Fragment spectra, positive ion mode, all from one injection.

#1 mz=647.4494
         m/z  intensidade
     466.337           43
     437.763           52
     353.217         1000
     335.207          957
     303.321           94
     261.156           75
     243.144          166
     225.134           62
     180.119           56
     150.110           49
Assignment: No confident match or formula. RT = 11.0 min

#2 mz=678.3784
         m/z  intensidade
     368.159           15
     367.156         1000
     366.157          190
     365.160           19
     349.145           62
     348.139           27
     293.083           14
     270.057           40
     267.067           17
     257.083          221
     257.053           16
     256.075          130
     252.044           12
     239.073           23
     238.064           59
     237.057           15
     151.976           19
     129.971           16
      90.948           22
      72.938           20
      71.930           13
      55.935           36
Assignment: Unknown. RT = 11.0 min

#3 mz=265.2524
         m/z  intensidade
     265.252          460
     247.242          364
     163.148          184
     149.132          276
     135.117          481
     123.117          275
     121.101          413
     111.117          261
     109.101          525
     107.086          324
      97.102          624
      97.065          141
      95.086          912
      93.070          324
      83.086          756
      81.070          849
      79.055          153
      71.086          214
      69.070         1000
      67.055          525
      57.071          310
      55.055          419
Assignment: [M+H-H2O]+ of FA 18:1, C18H34O2; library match, given at the level the spectrum supports. RT = 11.0 min.
Peak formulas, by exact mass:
- m/z 55.055 C4H7+
- m/z 57.071 C4H9+
- m/z 67.055 C5H7+ (loss of C13H26O)
- m/z 69.070 C5H9+ (loss of C13H24O)
- m/z 71.086 C5H11+ (loss of C13H22O)
- m/z 79.055 C6H7+ (loss of C12H26O)
- m/z 81.070 C6H9+ (loss of C12H24O)
- m/z 83.086 C6H11+ (loss of C12H22O)
- m/z 93.070 C7H9+ (loss of C11H24O)
- m/z 95.086 C7H11+ (loss of C11H22O)
- m/z 97.065 C6H9O+ (loss of C12H24)
- m/z 97.102 C7H13+ (loss of C11H20O)
- m/z 107.086 C8H11+ (loss of C10H22O)
- m/z 109.101 C8H13+ (loss of C10H20O)
- m/z 111.117 C8H15+ (loss of C10H18O)
- m/z 121.101 C9H13+ (loss of C9H20O)
- m/z 123.117 C9H15+ (loss of C9H18O)
- m/z 135.117 C10H15+ (loss of C8H18O)
- m/z 149.132 C11H17+ (loss of C7H16O)
- m/z 163.148 C12H19+ (loss of C6H14O)
- m/z 265.252 C18H33O+ (precursor)

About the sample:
Organism: Phormidium molle SAG 26.99
Acquired on: Q Exactive HF
Method: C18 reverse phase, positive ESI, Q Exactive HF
Extract: solid-phase extraction of supernatant
Material: culture supernatant (SPE)
Dataset: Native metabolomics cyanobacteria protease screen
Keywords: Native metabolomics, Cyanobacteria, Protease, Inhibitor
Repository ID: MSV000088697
